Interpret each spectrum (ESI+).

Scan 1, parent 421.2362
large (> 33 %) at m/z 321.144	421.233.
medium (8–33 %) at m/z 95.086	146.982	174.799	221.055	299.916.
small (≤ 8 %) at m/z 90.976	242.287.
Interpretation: Unassigned. RT 319 s.

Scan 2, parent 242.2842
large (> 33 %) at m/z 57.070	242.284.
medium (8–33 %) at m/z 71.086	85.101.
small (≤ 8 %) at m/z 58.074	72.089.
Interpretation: Ion formula C16H36N+; adduct and structure open. Likely class: Organonitrogen compounds. Estimated probability 1.00. RT 319 s.
Assigned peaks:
242.284 = C16H36N+ (precursor)
85.101 = C6H13+
71.086 = C5H11+
57.070 = C4H9+

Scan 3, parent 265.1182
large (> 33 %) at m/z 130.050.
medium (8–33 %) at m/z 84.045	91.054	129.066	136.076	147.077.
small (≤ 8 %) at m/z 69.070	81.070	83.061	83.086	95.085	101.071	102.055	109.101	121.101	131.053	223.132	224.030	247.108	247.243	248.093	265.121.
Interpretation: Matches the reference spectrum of Phenylacetylglutamine. Formula C13H16N2O4, ion [M+H]+, structure c1ccccc1CC(=O)NC(CCC(N)=O)C(=O)O. Compound class: Organic acids and derivatives > Carboxylic acids and derivatives. RT 325 s.
Assigned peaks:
265.121 = C13H17N2O4+ (precursor)
248.093 = C13H14NO4+ (loss of NH3)
247.108 = C13H15N2O3+ (loss of H2O)
147.077 = C5H11N2O3+ from *NC(CCC(N)=O)C(=O)O
136.076 = C8H10NO+ from *NC(=O)Cc1ccccc1
130.050 = C5H8NO3+ from *C(CCC(N)=O)C(=O)O
129.066 = C5H9N2O2+
102.055 = C4H8NO2+
101.071 = C4H9N2O+
91.054 = C7H7+ benzyl/tropylium
84.045 = C4H6NO+
83.061 = C4H7N2+

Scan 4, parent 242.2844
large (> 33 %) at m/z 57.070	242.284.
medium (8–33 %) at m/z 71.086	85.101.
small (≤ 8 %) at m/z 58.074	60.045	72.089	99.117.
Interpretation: Ion formula C16H36N+; adduct and structure open. Likely class: Organonitrogen compounds. Estimated probability 1.00. RT 329 s.
Assigned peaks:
242.284 = C16H36N+ (precursor)
85.101 = C6H13+
71.086 = C5H11+
57.070 = C4H9+

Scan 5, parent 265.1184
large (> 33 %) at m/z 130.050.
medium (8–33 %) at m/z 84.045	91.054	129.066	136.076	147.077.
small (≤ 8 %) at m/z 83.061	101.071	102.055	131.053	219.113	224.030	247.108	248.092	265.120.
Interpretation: [M+H]+ of Phenylacetylglutamine (C13H16N2O4); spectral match. C(=O)(O)C(CCC(N)=O)NC(=O)Cc1ccccc1. RT 336 s.
Assigned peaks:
265.120 = C13H17N2O4+ (precursor)
248.092 = C13H14NO4+ (loss of NH3)
247.108 = C13H15N2O3+ (loss of H2O)
219.113 = C12H15N2O2+ (loss of CH2O2)
147.077 = C5H11N2O3+ from *NC(CCC(N)=O)C(=O)O
136.076 = C8H10NO+ from *NC(=O)Cc1ccccc1
130.050 = C5H8NO3+ from *C(CCC(N)=O)C(=O)O
129.066 = C5H9N2O2+
102.055 = C4H8NO2+
101.071 = C4H9N2O+
91.054 = C7H7+ benzyl/tropylium
84.045 = C4H6NO+
83.061 = C4H7N2+

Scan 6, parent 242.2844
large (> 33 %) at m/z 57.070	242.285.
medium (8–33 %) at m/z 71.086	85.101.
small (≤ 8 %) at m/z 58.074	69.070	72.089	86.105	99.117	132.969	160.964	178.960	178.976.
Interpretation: Ion formula C16H36N+; adduct and structure open. Likely class: Organonitrogen compounds. Possibly formed in the source. Estimated probability 1.00. RT 340 s.
Assigned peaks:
242.285 = C16H36N+ (precursor)
85.101 = C6H13+
71.086 = C5H11+
57.070 = C4H9+

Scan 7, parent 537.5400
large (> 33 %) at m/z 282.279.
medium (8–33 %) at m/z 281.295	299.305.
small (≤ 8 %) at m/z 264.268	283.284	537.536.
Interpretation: Not annotated. RT 345 s.

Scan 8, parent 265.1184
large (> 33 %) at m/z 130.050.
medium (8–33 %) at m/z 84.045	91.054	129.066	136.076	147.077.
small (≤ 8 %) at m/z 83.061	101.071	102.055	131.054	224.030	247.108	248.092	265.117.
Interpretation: [M+H]+ of Phenylacetylglutamine (C13H16N2O4); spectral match. NC(=O)CCC(NC(=O)Cc1ccccc1)C(=O)O. RT 347 s.
Assigned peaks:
265.117 = C13H17N2O4+ (precursor)
248.092 = C13H14NO4+ (loss of NH3)
247.108 = C13H15N2O3+ (loss of H2O)
147.077 = C5H11N2O3+ from *NC(CCC(N)=O)C(=O)O
136.076 = C8H10NO+ from *NC(=O)Cc1ccccc1
130.050 = C5H8NO3+ from *C(CCC(N)=O)C(=O)O
129.066 = C5H9N2O2+
102.055 = C4H8NO2+
101.071 = C4H9N2O+
91.054 = C7H7+ benzyl/tropylium
84.045 = C4H6NO+
83.061 = C4H7N2+

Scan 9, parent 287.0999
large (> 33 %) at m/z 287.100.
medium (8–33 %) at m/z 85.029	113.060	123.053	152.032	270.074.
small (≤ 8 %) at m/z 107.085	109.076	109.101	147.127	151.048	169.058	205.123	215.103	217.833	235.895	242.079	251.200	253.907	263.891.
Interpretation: [M+Na]+ of C13H16N2O4: Phenylacetylglutamine, NC(=O)CCC(NC(=O)Cc1ccccc1)C(=O)O. Likely class: Carboxylic acids and derivatives. Estimated probability 0.92. RT 349 s.
Assigned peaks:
287.100 = C13H16N2NaO4+ (precursor)
270.074 = C13H13NNaO4+ (loss of NH3)
242.079 = C12H13NNaO3+ (loss of CH3NO)
169.058 = C5H10N2NaO3+
152.032 = C5H7NNaO3+
151.048 = C5H8N2NaO2+
123.053 = C4H8N2NaO+
113.060 = C6H9O2+
109.101 = C8H13+
109.076 = C6H9N2+
107.085 = C8H11+
85.029 = C4H5O2+
Possible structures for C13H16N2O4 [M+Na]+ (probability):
Phenylacetylglutamine, NC(=O)CCC(NC(=O)Cc1ccccc1)C(=O)O, p=92%
none of these, p=8%

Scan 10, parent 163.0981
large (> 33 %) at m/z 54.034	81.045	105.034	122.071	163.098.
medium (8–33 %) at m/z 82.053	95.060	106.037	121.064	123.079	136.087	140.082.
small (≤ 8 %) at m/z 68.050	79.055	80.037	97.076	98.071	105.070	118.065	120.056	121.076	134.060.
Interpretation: Ion formula C8H11N4+; adduct and structure open. Estimated probability 0.97. RT 350 s.
Assigned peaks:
163.098 = C8H11N4+ (precursor)
136.087 = C7H10N3+ (loss of HCN)
123.079 = C6H9N3+•
122.071 = C6H8N3+ (loss of C2H3N)
121.076 = C7H9N2+ (loss of CH2N2)
121.064 = C6H7N3+•
95.060 = C5H7N2+ (loss of C3H4N2)
81.045 = C4H5N2+ (loss of C4H6N2)
54.034 = C3H4N+

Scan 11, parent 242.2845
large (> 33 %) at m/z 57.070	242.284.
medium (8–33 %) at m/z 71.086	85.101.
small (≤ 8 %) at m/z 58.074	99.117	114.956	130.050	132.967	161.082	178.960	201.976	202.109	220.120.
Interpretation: Ion formula C16H36N+; adduct and structure open. Likely class: Organonitrogen compounds. Possibly formed in the source. Estimated probability 1.00. RT 352 s.
Assigned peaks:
242.284 = C16H36N+ (precursor)
85.101 = C6H13+
71.086 = C5H11+
57.070 = C4H9+

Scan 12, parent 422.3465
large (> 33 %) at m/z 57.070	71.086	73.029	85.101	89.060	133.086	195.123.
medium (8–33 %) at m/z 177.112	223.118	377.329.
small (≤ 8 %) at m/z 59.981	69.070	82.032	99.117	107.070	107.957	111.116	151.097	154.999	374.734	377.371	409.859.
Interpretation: Ion C22H48NO6+, likely [M+NH4]+ of C22H44O6; structure open. Likely class: Carboxylic acids and derivatives. Estimated probability 0.94. RT 353 s.
Assigned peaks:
223.118 = C9H19O6+
195.123 = C8H19O5+
107.070 = C4H11O3+
85.101 = C6H13+
73.029 = C3H5O2+
71.086 = C5H11+
57.070 = C4H9+
Possible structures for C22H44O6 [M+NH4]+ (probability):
CCCCCCCCCCCCCOCCOCCOCCOCCOC=O (in silico), p=20%
none of these, p=80%

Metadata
Sample origin: Homo sapiens
Acquired on: Q Exactive
Sample metadata: clinical group: healthy; material: urine; extract: methanol; method: C18 positive ESI, Q Exactive
Dataset: Amerindians UrbanizationGradient
Tags: feces, urine, skin, urban
MassIVE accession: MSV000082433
